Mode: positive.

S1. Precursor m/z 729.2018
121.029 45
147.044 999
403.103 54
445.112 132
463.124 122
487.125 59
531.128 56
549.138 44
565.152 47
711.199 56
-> Ion C35H37O17+, likely [M+H]+ of C35H36O17; structure open. (p = 0.93). RT 4.9 min.
Peaks: 565.152: C33H25O9+; 549.138: C29H25O11+; 531.128: C29H23O10+; 487.125: C24H23O11+; 463.124: C22H23O11+; 445.112: C22H21O10+; 403.103: C20H19O9+; 147.044: C9H7O2+; 121.029: C7H5O2+

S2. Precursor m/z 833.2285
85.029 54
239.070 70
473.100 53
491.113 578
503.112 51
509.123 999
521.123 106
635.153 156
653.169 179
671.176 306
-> Ion C42H41O18+, likely [M+H]+ of C42H40O18; structure open. Likely class: Anthracenes. (p = 0.99). RT 4.9 min.
Peaks: 671.176: C36H31O13+; 635.153: C36H27O11+; 521.123: C31H21O8+; 509.123: C30H21O8+; 503.112: C31H19O7+; 491.113: C30H19O7+; 473.100: C30H17O6+; 239.070: C15H11O3+; 85.029: C4H5O2+

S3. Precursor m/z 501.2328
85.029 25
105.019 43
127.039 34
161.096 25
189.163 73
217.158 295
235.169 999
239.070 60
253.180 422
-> Ion formula C24H37O11+; adduct and structure open. Likely class: Prenol lipids. (p = 0.98). RT 5.0 min.
Peaks: 253.180: C15H25O3+; 239.070: C15H11O3+; 235.169: C15H23O2+; 217.158: C15H21O+; 189.163: C14H21+; 105.019: C3H5O4+

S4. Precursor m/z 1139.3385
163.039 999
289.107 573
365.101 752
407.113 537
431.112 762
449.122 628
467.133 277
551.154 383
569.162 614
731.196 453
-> No confident match or formula. RT 5.0 min.

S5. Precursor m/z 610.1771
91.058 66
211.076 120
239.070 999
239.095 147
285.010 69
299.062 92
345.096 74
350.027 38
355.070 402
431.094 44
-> Ion formula C27H32NO15+; adduct and structure open. Another ion of the same compound would help confirm this. (p = 0.91). RT 5.1 min.
Peaks: 355.070: C18H13NO7+•; 345.096: C18H17O7+; 299.062: C9H15O11+; 285.010: C7H9O12+; 239.095: C15H13NO2+•; 239.070: C15H11O3+; 211.076: C14H11O2+

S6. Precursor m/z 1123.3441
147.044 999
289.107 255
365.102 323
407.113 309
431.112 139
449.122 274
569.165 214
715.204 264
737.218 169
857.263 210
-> Unknown. RT 5.1 min.

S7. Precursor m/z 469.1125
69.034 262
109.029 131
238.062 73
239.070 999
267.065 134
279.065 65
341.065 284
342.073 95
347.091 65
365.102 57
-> Ion formula C24H21O10+; adduct and structure open. (p = 0.97). RT 5.1 min.
Peaks: 365.102: C21H17O6+; 347.091: C21H15O5+; 341.065: C18H13O7+; 279.065: C17H11O4+; 267.065: C16H11O4+; 239.070: C15H11O3+; 109.029: C6H5O2+; 69.034: C4H5O+

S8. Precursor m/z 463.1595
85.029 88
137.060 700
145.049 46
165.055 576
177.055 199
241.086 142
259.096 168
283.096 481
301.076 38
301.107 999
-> Ion formula C23H27O10+; adduct and structure open. (p = 1.00). RT 5.1 min.
Peaks: 301.107: C17H17O5+; 283.096: C17H15O4+; 259.096: C15H15O4+; 241.086: C15H13O3+; 177.055: C10H9O3+; 165.055: C9H9O3+; 145.049: C6H9O4+; 137.060: C8H9O2+; 85.029: C4H5O2+

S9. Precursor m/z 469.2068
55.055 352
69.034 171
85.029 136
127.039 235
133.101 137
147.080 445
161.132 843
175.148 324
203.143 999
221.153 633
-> Ion formula C23H33O10+; adduct and structure open. (p = 0.96). RT 5.3 min.
Peaks: 221.153: C14H21O2+; 203.143: C14H19O+; 175.148: C13H19+; 161.132: C12H17+; 147.080: C10H11O+; 133.101: C10H13+; 127.039: C6H7O3+; 85.029: C4H5O2+; 69.034: C4H5O+; 55.055: C4H7+

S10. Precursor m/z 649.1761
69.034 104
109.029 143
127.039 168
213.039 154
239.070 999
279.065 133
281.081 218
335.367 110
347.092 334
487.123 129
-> Ion C30H33O16+, likely [M+H]+ of C30H32O16; structure open. (p = 0.94). RT 5.4 min.
Peaks: 487.123: C24H23O11+; 347.092: C21H15O5+; 281.081: C17H13O4+; 279.065: C17H11O4+; 239.070: C15H11O3+; 213.039: C9H9O6+; 127.039: C6H7O3+; 109.029: C6H5O2+; 69.034: C4H5O+

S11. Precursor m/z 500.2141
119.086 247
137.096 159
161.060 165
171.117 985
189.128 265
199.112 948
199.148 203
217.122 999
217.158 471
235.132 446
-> Ion C23H34NO11+, likely [M+NH4]+ of C23H30O11; structure open. (p = 0.96). RT 5.5 min.
Peaks: 235.132: C14H19O3+; 217.158: C15H21O+; 217.122: C14H17O2+; 199.148: C15H19+; 199.112: C14H15O+; 189.128: C13H17O+; 171.117: C13H15+; 161.060: C10H9O2+; 137.096: C9H13O+; 119.086: C9H11+

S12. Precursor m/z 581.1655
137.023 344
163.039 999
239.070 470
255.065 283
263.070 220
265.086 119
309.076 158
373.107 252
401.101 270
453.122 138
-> Ion formula C30H29O12+; adduct and structure open. (p = 0.94). RT 5.6 min.
Peaks: 401.101: C24H17O6+; 373.107: C23H17O5+; 309.076: C18H13O5+; 265.086: C17H13O3+; 263.070: C17H11O3+; 255.065: C15H11O4+; 239.070: C15H11O3+; 163.039: C9H7O3+; 137.023: C7H5O3+

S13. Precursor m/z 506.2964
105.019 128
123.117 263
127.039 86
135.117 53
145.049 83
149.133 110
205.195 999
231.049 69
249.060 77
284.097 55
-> Ion C24H44NO10+, likely [M+NH4]+ of C24H40O10; structure open. (p = 0.99). RT 5.9 min.
Peaks: 284.097: C9H18NO9+; 249.060: C9H13O8+; 231.049: C9H11O7+; 205.195: C15H25+; 149.133: C11H17+; 145.049: C6H9O4+; 135.117: C10H15+; 127.039: C6H7O3+; 123.117: C9H15+; 105.019: C3H5O4+

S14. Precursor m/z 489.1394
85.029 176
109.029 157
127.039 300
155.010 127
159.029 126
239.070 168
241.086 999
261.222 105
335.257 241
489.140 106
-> Ion C24H25O11+, likely [M+H]+ of C24H24O11; structure open. (p = 0.97). RT 6.0 min.
Peaks: 489.140: precursor; 241.086: C15H13O3+; 239.070: C15H11O3+; 159.029: C6H7O5+; 127.039: C6H7O3+; 109.029: C6H5O2+; 85.029: C4H5O2+

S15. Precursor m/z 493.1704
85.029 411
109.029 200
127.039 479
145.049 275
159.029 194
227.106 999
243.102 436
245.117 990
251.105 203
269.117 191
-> Ion formula C24H29O11+; adduct and structure open. (p = 0.90). RT 6.3 min.
Peaks: 269.117: C17H17O3+; 245.117: C15H17O3+; 243.102: C15H15O3+; 227.106: C15H15O2+; 159.029: C6H7O5+; 145.049: C6H9O4+; 127.039: C6H7O3+; 109.029: C6H5O2+; 85.029: C4H5O2+

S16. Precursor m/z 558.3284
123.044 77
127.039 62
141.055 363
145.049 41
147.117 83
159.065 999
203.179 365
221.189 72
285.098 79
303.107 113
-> Ion C28H48NO10+, likely [M+NH4]+ of C28H44O10; structure open. (p = 0.93). RT 6.3 min.
Peaks: 303.107: C13H19O8+; 285.098: C13H17O7+; 221.189: C15H25O+; 203.179: C15H23+; 159.065: C7H11O4+; 147.117: C11H15+; 145.049: C6H9O4+; 141.055: C7H9O3+; 127.039: C6H7O3+; 123.044: C7H7O2+

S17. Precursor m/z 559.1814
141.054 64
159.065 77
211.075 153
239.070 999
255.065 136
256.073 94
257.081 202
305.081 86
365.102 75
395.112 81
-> Ion formula C28H31O12+; adduct and structure open. (p = 0.93). RT 6.4 min.
Peaks: 395.112: C22H19O7+; 365.102: C21H17O6+; 305.081: C19H13O4+; 257.081: C15H13O4+; 255.065: C15H11O4+; 239.070: C15H11O3+; 211.075: C14H11O2+; 159.065: C7H11O4+; 141.054: C7H9O3+

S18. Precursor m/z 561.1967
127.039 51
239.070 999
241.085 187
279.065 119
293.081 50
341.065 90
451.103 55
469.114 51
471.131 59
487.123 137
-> Ion C28H33O12+, likely [M+H]+ of C28H32O12; structure open. (p = 0.98). RT 7.0 min.
Peaks: 487.123: C24H23O11+ (loss of C4H10O); 471.131: C24H23O10+ (loss of C4H10O2); 341.065: C18H13O7+; 293.081: C18H13O4+; 279.065: C17H11O4+; 241.085: C15H13O3+; 239.070: C15H11O3+; 127.039: C6H7O3+

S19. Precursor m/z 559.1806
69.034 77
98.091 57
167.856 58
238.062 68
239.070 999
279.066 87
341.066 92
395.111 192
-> Ion C28H31O12+; neutral C28H30O12, RDBE 14; structure open. RT 7.2 min.
Peaks: 395.111: C22H19O7+; 341.066: C18H13O7+; 279.066: C17H11O4+; 239.070: C15H11O3+; 69.034: C4H5O+

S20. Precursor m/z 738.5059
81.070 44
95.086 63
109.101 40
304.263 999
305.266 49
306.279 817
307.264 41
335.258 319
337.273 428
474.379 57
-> Ion C41H73NO8P+, likely [M+H]+ of C41H72NO8P; structure open. (p = 0.99). RT 7.5 min.
Ranked candidates for C41H72NO8P [M+H]+: CCC=CCC=CCC=CCCCCCCCC(=O)OCC(O)COP(=O)(O)OCCNC(=O)CCCCCCCC=CCC=CCCCCC (0.30); something else (0.70)
Peaks: 337.273: C21H37O3+; 335.258: C21H35O3+; 307.264: C20H35O2+; 306.279: C20H36NO+; 304.263: C20H34NO+; 109.101: C8H13+; 95.086: C7H11+; 81.070: C6H9+

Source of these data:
Organism or sample type: Aloe vera
Mass spectrometer: Orbitrap Fusion
Setting: botanical garden, adult live plants
Material: leaf
Study: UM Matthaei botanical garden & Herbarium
